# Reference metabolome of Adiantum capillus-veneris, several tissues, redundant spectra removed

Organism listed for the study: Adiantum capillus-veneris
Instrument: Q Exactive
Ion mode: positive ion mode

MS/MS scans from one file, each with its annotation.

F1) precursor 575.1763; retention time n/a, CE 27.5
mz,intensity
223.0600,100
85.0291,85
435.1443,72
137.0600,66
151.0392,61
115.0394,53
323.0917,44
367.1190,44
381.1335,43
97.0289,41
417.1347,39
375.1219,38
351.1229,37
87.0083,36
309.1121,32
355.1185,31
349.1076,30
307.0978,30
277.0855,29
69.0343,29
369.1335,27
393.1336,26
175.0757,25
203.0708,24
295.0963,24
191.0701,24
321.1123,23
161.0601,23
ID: C28H31O13+; most likely C28H30O13 as [M+H]+. No structure assigned.
Candidates for C28H30O13 [M+H]+, with the chance of each: COc1ccc2c(c1OC)OC1c3cc4c(cc3OCC21)OC1OC(COC(=O)CC(=O)O)C(O)C(O)C1(O)CC4 0.37; COc1cc(C2Oc3c(OC)cc(C=CC(=O)C4OC(COC(=O)CC(=O)O)C(O)C4O)cc3C2CO)ccc1O (in silico) 0.03; something else 0.60
Peak assignments: 69.0343: C4H5O+; 85.0291: C4H5O2+; 87.0083: C3H3O3+; 97.0289: C5H5O2+; 115.0394: C5H7O3+; 137.0600: C8H9O2+; 151.0392: C8H7O3+; 161.0601: C10H9O2+; 175.0757: C11H11O2+; 191.0701: C11H11O3+; 203.0708: C12H11O3+; 223.0600: C11H11O5+; 295.0963: C18H15O4+; 307.0978: C19H15O4+; 309.1121: C19H17O4+; 321.1123: C20H17O4+; 323.0917: C19H15O5+; 349.1076: C21H17O5+; 351.1229: C21H19O5+; 355.1185: C20H19O6+; 367.1190: C21H19O6+; 369.1335: C21H21O6+; 381.1335: C22H21O6+; 393.1336: C23H21O6+; 417.1347: C25H21O6+; 435.1443: C25H23O7+

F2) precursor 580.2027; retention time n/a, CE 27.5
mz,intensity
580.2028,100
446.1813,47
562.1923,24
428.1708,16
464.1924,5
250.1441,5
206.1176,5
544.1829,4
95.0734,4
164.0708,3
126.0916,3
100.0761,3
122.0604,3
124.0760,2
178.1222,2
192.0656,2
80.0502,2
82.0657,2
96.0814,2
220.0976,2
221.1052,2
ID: Tentative composition C27H34NO13+.
Peak assignments: 80.0502: C5H6N+; 82.0657: C5H8N+; 96.0814: C6H10N+; 100.0761: C5H10NO+; 122.0604: C7H8NO+; 124.0760: C7H10NO+; 126.0916: C7H12NO+; 164.0708: C9H10NO2+; 178.1222: C11H16NO+; 192.0656: C10H10NO3+; 206.1176: C12H16NO2+; 220.0976: C12H14NO3+; 250.1441: C14H20NO3+; 428.1708: C23H26NO7+; 446.1813: C23H28NO8+; 464.1924: C23H30NO9+; 544.1829: C27H30NO11+; 562.1923: C27H32NO12+; 580.2028: C27H34NO13+ (precursor)

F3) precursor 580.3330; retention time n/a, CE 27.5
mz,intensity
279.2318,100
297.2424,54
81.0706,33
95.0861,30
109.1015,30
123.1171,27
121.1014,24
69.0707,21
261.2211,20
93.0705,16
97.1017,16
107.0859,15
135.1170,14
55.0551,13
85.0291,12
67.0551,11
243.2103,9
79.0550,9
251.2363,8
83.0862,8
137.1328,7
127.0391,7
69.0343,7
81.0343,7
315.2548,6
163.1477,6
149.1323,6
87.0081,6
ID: C27H50NO12+; most likely C27H46O12 as [M+NH4]+. No structure assigned.
Peak assignments: 55.0551: C4H7+; 67.0551: C5H7+; 69.0343: C4H5O+; 69.0707: C5H9+; 79.0550: C6H7+; 81.0343: C5H5O+; 81.0706: C6H9+; 83.0862: C6H11+; 85.0291: C4H5O2+; 87.0081: C3H3O3+; 93.0705: C7H9+; 95.0861: C7H11+; 97.1017: C7H13+; 107.0859: C8H11+; 109.1015: C8H13+; 121.1014: C9H13+; 123.1171: C9H15+; 127.0391: C6H7O3+; 135.1170: C10H15+; 137.1328: C10H17+; 149.1323: C11H17+; 163.1477: C12H19+; 261.2211: C18H29O+; 279.2318: C18H31O2+; 297.2424: C18H33O3+

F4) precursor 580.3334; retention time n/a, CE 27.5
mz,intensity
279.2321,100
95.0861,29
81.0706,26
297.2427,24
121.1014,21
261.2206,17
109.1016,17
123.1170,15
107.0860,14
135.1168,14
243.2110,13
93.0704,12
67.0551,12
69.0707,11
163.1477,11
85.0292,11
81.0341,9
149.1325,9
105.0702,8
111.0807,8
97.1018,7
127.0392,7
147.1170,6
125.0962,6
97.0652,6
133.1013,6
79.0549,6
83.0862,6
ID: C27H50NO12+; most likely C27H46O12 as [M+NH4]+. No structure assigned.
Peak assignments: 67.0551: C5H7+; 69.0707: C5H9+; 79.0549: C6H7+; 81.0341: C5H5O+; 81.0706: C6H9+; 83.0862: C6H11+; 85.0292: C4H5O2+; 93.0704: C7H9+; 95.0861: C7H11+; 97.0652: C6H9O+; 97.1018: C7H13+; 105.0702: C8H9+; 107.0860: C8H11+; 109.1016: C8H13+; 111.0807: C7H11O+; 121.1014: C9H13+; 123.1170: C9H15+; 125.0962: C8H13O+; 127.0392: C6H7O3+; 133.1013: C10H13+; 135.1168: C10H15+; 147.1170: C11H15+; 149.1325: C11H17+; 163.1477: C12H19+; 243.2110: C18H27+; 279.2321: C18H31O2+; 297.2427: C18H33O3+

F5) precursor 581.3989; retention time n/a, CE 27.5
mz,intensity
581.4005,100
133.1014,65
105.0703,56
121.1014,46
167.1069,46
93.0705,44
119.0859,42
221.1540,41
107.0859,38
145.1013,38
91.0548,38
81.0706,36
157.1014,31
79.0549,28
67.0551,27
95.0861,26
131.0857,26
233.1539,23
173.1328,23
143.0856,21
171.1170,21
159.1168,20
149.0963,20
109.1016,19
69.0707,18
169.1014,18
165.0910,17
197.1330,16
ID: C40H53O3+; most likely C40H52O3 as [M+H]+. No structure assigned.
Peak assignments: 67.0551: C5H7+; 69.0707: C5H9+; 79.0549: C6H7+; 81.0706: C6H9+; 91.0548: C7H7+; 93.0705: C7H9+; 95.0861: C7H11+; 105.0703: C8H9+; 107.0859: C8H11+; 109.1016: C8H13+; 119.0859: C9H11+; 121.1014: C9H13+; 131.0857: C10H11+; 133.1014: C10H13+; 143.0856: C11H11+; 145.1013: C11H13+; 149.0963: C10H13O+; 157.1014: C12H13+; 159.1168: C12H15+; 165.0910: C10H13O2+; 167.1069: C10H15O2+; 169.1014: C13H13+; 171.1170: C13H15+; 173.1328: C13H17+; 197.1330: C15H17+; 221.1540: C14H21O2+; 233.1539: C15H21O2+; 581.4005: C40H53O3+ (precursor)

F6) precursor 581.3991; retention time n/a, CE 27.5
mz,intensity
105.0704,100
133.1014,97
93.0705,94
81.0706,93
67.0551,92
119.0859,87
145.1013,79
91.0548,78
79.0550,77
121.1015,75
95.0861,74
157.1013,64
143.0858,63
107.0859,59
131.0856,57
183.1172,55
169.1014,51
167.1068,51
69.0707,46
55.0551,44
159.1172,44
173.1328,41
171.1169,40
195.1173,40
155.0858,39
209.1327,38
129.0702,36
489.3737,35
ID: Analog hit: Astaxanthin | CC(C=CC=C(C)C=CC1C(C)C(=O)C(=O)CC1(C)C)=CC=CC=C(C)C=CC=C(C)C=CC1C(C)C(=O)C(=O)CC1(C)C | [M+H]+ | delta -15.9949 | -O. 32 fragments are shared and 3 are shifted. So [M+H]+ of C40H52O3. The link is tentative.
Peak assignments: 67.0551: C5H7+; 69.0707: C5H9+; 79.0550: C6H7+; 81.0706: C6H9+; 93.0705: C7H9+; 95.0861: C7H11+; 105.0704: C8H9+; 107.0859: C8H11+; 119.0859: C9H11+; 121.1015: C9H13+; 131.0856: C10H11+; 133.1014: C10H13+; 143.0858: C11H11+; 145.1013: C11H13+; 157.1013: C12H13+; 159.1172: C12H15+; 169.1014: C13H13+; 171.1169: C13H15+; 173.1328: C13H17+; 183.1172: C14H15+; 195.1173: C15H15+; 209.1327: C16H17+

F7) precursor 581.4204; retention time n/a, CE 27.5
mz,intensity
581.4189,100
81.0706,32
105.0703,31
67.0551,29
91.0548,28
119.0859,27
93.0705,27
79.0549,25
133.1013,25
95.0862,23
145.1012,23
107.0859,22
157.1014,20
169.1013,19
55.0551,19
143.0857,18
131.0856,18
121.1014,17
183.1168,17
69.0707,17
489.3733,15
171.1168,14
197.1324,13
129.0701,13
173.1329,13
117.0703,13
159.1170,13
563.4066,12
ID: The ion is C37H57O5+.
Peak assignments: 55.0551: C4H7+; 67.0551: C5H7+; 69.0707: C5H9+; 79.0549: C6H7+; 81.0706: C6H9+; 91.0548: C7H7+; 93.0705: C7H9+; 95.0862: C7H11+; 105.0703: C8H9+; 107.0859: C8H11+; 117.0703: C9H9+; 119.0859: C9H11+; 121.1014: C9H13+; 129.0701: C10H9+; 131.0856: C10H11+; 133.1013: C10H13+; 143.0857: C11H11+; 145.1012: C11H13+; 157.1014: C12H13+; 159.1170: C12H15+; 169.1013: C13H13+; 171.1168: C13H15+; 173.1329: C13H17+; 183.1168: C14H15+; 197.1324: C15H17+; 489.3733: C34H49O2+; 581.4189: C37H57O5+ (precursor)

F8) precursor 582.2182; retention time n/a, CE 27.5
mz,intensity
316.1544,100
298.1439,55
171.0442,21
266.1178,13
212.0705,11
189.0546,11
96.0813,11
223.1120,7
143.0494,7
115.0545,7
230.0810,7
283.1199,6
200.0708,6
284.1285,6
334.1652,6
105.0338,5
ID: The ion is C27H36NO13+.
Peak assignments: 96.0813: C6H10N+; 105.0338: C7H5O+; 115.0545: C9H7+; 143.0494: C10H7O+; 171.0442: C11H7O2+; 189.0546: C11H9O3+; 200.0708: C12H10NO2+; 212.0705: C13H10NO2+; 223.1120: C16H15O+; 230.0810: C13H12NO3+; 266.1178: C17H16NO2+; 284.1285: C17H18NO3+; 298.1439: C18H20NO3+; 316.1544: C18H22NO4+; 334.1652: C18H24NO5+
